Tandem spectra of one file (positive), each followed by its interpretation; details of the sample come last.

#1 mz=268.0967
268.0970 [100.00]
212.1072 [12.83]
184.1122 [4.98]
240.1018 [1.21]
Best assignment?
Ion formula C16H14NO3+; adduct and structure open. Class: Coumarins and derivatives. tR 5.6 min.
Peaks: 184.1122 C13H14N+ | 212.1072 C14H14NO+ | 240.1018 C15H14NO2+ | 268.0970 C16H14NO3+ (precursor)
Chance of each structure: 0.30 Coumarin 343, O=C(O)c1cc2cc3c4c(c2oc1=O)CCCN4CCC3 as [M+H-H2O]+ | 0.04 Cc1cc(=O)oc2c1c(=O)n1c3c(cccc23)CCC1 as [M+H]+ | 0.66 something else

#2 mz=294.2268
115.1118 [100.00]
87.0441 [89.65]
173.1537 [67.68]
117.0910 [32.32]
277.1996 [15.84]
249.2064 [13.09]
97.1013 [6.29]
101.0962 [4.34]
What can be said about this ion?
Likely formula C14H28O5 ([M+NH4]+, ion C14H32NO5+). tR 5.7 min.
Peaks: 87.0441 C4H7O2+ | 97.1013 C7H13+ | 101.0962 C6H13O+ | 115.1118 C7H15O+ | 117.0910 C6H13O2+ | 173.1537 C10H21O2+ | 249.2064 C13H29O4+
Chance of each structure for C14H28O5 [M+NH4]+: 0.09 2-[2-(2-butoxypropoxy)propoxy]propyl formate, CCCCOC(C)COC(C)COC(C)COC=O | 0.07 CCCCOCC(C)OCC(C)OCC(C)OC=O (in silico) | 0.03 CCCCOCCCOCCCOCCCOC=O (in silico) | 0.03 2-[2-(2-butan-2-yloxypropoxy)propoxy]propyl formate, CCC(C)OC(C)COC(C)COC(C)COC=O | 0.78 something else

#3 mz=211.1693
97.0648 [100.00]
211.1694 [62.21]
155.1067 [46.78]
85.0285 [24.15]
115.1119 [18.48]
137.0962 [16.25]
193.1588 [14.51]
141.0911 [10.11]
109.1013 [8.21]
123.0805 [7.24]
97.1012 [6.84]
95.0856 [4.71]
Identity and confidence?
Ion formula C13H23O2+; adduct and structure open. tR 5.8 min.
Peaks: 85.0285 C4H5O2+ | 95.0856 C7H11+ | 97.0648 C6H9O+ | 97.1012 C7H13+ | 109.1013 C8H13+ | 115.1119 C7H15O+ | 123.0805 C8H11O+ | 137.0962 C9H13O+ | 141.0911 C8H13O2+ | 155.1067 C9H15O2+ | 193.1588 C13H21O+ | 211.1694 C13H23O2+ (precursor)

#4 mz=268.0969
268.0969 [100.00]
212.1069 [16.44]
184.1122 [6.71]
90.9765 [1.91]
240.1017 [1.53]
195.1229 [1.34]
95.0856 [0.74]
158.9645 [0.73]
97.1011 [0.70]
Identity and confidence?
Tentative composition C16H14NO3+. Class: Coumarins and derivatives. tR 5.8 min.
Peaks: 184.1122 C13H14N+ | 212.1069 C14H14NO+ | 240.1017 C15H14NO2+ | 268.0969 C16H14NO3+ (precursor)

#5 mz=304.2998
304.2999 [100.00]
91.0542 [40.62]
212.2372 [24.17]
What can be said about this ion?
Benzododecinium, CCCCCCCCCCCC[N+](C)(C)Cc1ccccc1 or a close isomer (C21H38N, [M]+). Class: Benzene and substituted derivatives. tR 5.8 min.
Peaks: 91.0542 C7H7+ | 212.2372 C14H30N+ | 304.2999 C21H38N+ (precursor)
Chance of each structure for C21H38N [M]+: 0.97 Benzododecinium, CCCCCCCCCCCC[N+](C)(C)Cc1ccccc1 | 0.03 something else

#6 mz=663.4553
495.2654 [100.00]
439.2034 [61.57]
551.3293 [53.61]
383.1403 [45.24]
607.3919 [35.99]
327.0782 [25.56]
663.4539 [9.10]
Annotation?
C42H63O4P, seen as [M+H]+. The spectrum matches Tris(2,4-di-tert-butylphenyl)phosphate, CC(C)(C)c1ccc(OP(=O)(Oc2ccc(C(C)(C)C)cc2C(C)(C)C)Oc2ccc(C(C)(C)C)cc2C(C)(C)C)c(C(C)(C)C)c1 (MSI level 2). (Organic phosphoric acids and derivatives). tR 5.9 min.
Peaks: 383.1403 C22H24O4P+ | 439.2034 C26H32O4P+ | 495.2654 C30H40O4P+ | 551.3293 C34H48O4P+ | 607.3919 C38H56O4P+ | 663.4539 C42H64O4P+ (precursor)

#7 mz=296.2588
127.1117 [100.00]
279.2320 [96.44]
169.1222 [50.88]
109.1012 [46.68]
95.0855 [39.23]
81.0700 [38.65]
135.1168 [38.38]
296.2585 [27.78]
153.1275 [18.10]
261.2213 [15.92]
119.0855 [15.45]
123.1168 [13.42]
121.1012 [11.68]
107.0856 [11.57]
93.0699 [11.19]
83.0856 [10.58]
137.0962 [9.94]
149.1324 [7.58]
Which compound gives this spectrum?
Ion formula C18H34NO2+; adduct and structure open. tR 5.9 min.
Peaks: 81.0700 C6H9+ | 83.0856 C6H11+ | 93.0699 C7H9+ | 95.0855 C7H11+ | 107.0856 C8H11+ | 109.1012 C8H13+ | 119.0855 C9H11+ | 121.1012 C9H13+ | 123.1168 C9H15+ | 127.1117 C8H15O+ | 135.1168 C10H15+ | 137.0962 C9H13O+ | 149.1324 C11H17+ | 153.1275 C10H17O+ | 169.1222 C10H17O2+ | 261.2213 C18H29O+ | 279.2320 C18H31O2+ | 296.2585 C18H34NO2+ (precursor)

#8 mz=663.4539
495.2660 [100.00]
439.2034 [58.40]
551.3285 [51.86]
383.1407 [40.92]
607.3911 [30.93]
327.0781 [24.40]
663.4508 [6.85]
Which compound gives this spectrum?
C42H63O4P, seen as [M+H]+. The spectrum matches Tris(2,4-di-tert-butylphenyl)phosphate, CC(C)(C)c1ccc(OP(=O)(Oc2ccc(C(C)(C)C)cc2C(C)(C)C)Oc2ccc(C(C)(C)C)cc2C(C)(C)C)c(C(C)(C)C)c1 (MSI level 2). Class: Organic acids and derivatives > Organic phosphoric acids and derivatives. tR 6.0 min.
Peaks: 383.1407 C22H24O4P+ | 439.2034 C26H32O4P+ | 495.2660 C30H40O4P+ | 551.3285 C34H48O4P+ | 607.3911 C38H56O4P+ | 663.4508 C42H64O4P+ (precursor)

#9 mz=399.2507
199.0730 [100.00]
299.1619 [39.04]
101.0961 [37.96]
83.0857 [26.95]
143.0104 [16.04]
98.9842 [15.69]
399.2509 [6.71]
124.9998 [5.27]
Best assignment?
C18H39O7P, seen as [M+H]+. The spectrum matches Tri(butoxyethyl)phosphate, CCCCOCCOP(=O)(OCCOCCCC)OCCOCCCC (MSI level 2). Belongs to Organic acids and derivatives > Organic phosphoric acids and derivatives. tR 6.0 min.
Peaks: 83.0857 C6H11+ | 98.9842 H4O4P+ | 101.0961 C6H13O+ | 124.9998 C2H6O4P+ | 143.0104 C2H8O5P+ | 199.0730 C6H16O5P+ | 299.1619 C12H28O6P+ | 399.2509 C18H40O7P+ (precursor)

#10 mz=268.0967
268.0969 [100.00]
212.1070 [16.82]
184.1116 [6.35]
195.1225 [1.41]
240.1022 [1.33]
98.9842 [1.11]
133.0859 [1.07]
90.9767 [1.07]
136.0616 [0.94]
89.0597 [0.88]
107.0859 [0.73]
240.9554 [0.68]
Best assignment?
Ion formula C16H14NO3+; adduct and structure open. Class: Coumarins and derivatives. tR 6.0 min.
Peaks: 184.1116 C13H14N+ | 212.1070 C14H14NO+ | 240.1022 C15H14NO2+ | 268.0969 C16H14NO3+ (precursor)

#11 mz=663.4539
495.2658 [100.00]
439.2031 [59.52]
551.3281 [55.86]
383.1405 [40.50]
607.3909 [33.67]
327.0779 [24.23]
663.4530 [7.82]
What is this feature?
Neutral formula C42H63O4P ([M+H]+); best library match Tris(2,4-di-tert-butylphenyl)phosphate, SMILES CC(C)(C)c1ccc(OP(=O)(Oc2ccc(C(C)(C)C)cc2C(C)(C)C)Oc2ccc(C(C)(C)C)cc2C(C)(C)C)c(C(C)(C)C)c1. Compound class: Organic acids and derivatives > Organic phosphoric acids and derivatives. tR 6.0 min.
Peaks: 383.1405 C22H24O4P+ | 439.2031 C26H32O4P+ | 495.2658 C30H40O4P+ | 551.3281 C34H48O4P+ | 607.3909 C38H56O4P+ | 663.4530 C42H64O4P+ (precursor)

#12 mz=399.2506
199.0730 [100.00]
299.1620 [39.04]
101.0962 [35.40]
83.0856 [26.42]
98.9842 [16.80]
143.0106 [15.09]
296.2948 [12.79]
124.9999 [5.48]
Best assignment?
[M+H]+ of Tri(butoxyethyl)phosphate (C18H39O7P); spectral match. CCCCOCCOP(=O)(OCCOCCCC)OCCOCCCC. (Organic phosphoric acids and derivatives). tR 6.1 min.
Peaks: 83.0856 C6H11+ | 98.9842 H4O4P+ | 101.0962 C6H13O+ | 124.9999 C2H6O4P+ | 143.0106 C2H8O5P+ | 199.0730 C6H16O5P+ | 299.1620 C12H28O6P+

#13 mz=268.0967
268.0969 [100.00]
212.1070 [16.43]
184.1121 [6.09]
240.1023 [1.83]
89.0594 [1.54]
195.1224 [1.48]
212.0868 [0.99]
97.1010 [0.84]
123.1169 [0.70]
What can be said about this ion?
Ion formula C16H14NO3+; adduct and structure open. Class: Coumarins and derivatives. tR 6.1 min.
Peaks: 184.1121 C13H14N+ | 212.1070 C14H14NO+ | 240.1023 C15H14NO2+ | 268.0969 C16H14NO3+ (precursor)

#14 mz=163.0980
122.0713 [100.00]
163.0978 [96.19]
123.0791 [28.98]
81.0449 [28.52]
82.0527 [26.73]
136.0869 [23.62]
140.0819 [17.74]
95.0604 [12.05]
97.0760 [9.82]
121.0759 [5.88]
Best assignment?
Ion formula C8H11N4+; adduct and structure open. tR 6.1 min.
Peaks: 81.0449 C4H5N2+ | 95.0604 C5H7N2+ | 97.0760 C5H9N2+ | 121.0759 C7H9N2+ | 122.0713 C6H8N3+ | 123.0791 C6H9N3+• | 136.0869 C7H10N3+ | 163.0978 C8H11N4+ (precursor)

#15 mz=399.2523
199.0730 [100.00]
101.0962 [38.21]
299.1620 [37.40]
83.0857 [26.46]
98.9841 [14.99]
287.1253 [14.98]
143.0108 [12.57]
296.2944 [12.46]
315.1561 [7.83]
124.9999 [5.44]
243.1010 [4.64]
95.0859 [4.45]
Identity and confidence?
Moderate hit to Tri(butoxyethyl)phosphate, CCCCOCCOP(=O)(OCCOCCCC)OCCOCCCC; C18H39O7P as [M+H]+. The formula is firmer than the structure. Class: Organic phosphoric acids and derivatives. tR 6.2 min.
Peaks: 83.0857 C6H11+ | 98.9841 H4O4P+ | 101.0962 C6H13O+ | 124.9999 C2H6O4P+ | 143.0108 C2H8O5P+ | 199.0730 C6H16O5P+ | 299.1620 C12H28O6P+

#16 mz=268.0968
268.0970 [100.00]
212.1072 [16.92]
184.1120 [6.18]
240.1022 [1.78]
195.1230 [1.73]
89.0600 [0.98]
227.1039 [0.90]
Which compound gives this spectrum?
Ion formula C16H14NO3+; adduct and structure open. Class: Coumarins and derivatives. tR 6.2 min.
Peaks: 184.1120 C13H14N+ | 212.1072 C14H14NO+ | 240.1022 C15H14NO2+ | 268.0970 C16H14NO3+ (precursor)

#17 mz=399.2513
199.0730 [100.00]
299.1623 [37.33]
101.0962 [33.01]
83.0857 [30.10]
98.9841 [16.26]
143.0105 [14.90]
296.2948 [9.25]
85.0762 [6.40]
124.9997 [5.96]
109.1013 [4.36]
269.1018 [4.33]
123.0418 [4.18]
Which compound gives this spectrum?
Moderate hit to Tri(butoxyethyl)phosphate, CCCCOCCOP(=O)(OCCOCCCC)OCCOCCCC; C18H39O7P as [M+H]+. The formula is firmer than the structure. (Organic phosphoric acids and derivatives). tR 6.2 min.
Peaks: 83.0857 C6H11+ | 98.9841 H4O4P+ | 101.0962 C6H13O+ | 124.9997 C2H6O4P+ | 143.0105 C2H8O5P+ | 199.0730 C6H16O5P+ | 299.1623 C12H28O6P+

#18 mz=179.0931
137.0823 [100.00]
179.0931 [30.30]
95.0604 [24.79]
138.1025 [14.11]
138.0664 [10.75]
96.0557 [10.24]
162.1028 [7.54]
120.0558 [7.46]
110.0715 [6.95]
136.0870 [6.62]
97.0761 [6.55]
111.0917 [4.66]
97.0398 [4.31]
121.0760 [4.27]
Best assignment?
Ion formula C8H11N4O+; adduct and structure open. tR 6.2 min.
Peaks: 95.0604 C5H7N2+ | 96.0557 C4H6N3+ | 97.0398 C4H5N2O+ | 97.0761 C5H9N2+ | 110.0715 C5H8N3+ | 111.0917 C6H11N2+ | 120.0558 C6H6N3+ | 121.0760 C7H9N2+ | 136.0870 C7H10N3+ | 137.0823 C6H9N4+ | 138.0664 C6H8N3O+ | 179.0931 C8H11N4O+ (precursor)

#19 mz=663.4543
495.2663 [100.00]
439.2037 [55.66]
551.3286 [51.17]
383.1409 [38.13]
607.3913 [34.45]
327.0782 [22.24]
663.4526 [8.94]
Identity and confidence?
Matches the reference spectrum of Tris(2,4-di-tert-butylphenyl)phosphate. Formula C42H63O4P, ion [M+H]+, structure CC(C)(C)c1ccc(OP(=O)(Oc2ccc(C(C)(C)C)cc2C(C)(C)C)Oc2ccc(C(C)(C)C)cc2C(C)(C)C)c(C(C)(C)C)c1. Belongs to Organic acids and derivatives > Organic phosphoric acids and derivatives. tR 6.2 min.
Peaks: 383.1409 C22H24O4P+ | 439.2037 C26H32O4P+ | 495.2663 C30H40O4P+ | 551.3286 C34H48O4P+ | 607.3913 C38H56O4P+ | 663.4526 C42H64O4P+ (precursor)

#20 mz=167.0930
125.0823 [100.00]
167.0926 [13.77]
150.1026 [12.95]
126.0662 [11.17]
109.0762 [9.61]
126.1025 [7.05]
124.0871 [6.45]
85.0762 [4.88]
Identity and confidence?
Likely formula C7H10N4O ([M+H]+, ion C7H11N4O+). Class: Organonitrogen compounds. tR 6.2 min.
Peaks: 85.0762 C4H9N2+ | 109.0762 C6H9N2+ | 124.0871 C6H10N3+ | 125.0823 C5H9N4+ | 126.0662 C5H8N3O+ | 167.0926 C7H11N4O+ (precursor)
Chance of each structure for C7H10N4O [M+H]+: 0.06 CC(=O)Nc1nc(C)nc(C)n1 (in silico) | 0.05 CC(=O)Nc1nnc(C)c(C)n1 (in silico) | 0.04 N-[6-(methylamino)pyrimidin-4-yl]acetamide, CNc1cc(NC(C)=O)ncn1 | 0.85 something else

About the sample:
Mass spectrometer: Q Exactive
Run type: pooled QC
Method: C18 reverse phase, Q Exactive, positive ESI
Project: Lab ETNP 2017 and 2018
Repository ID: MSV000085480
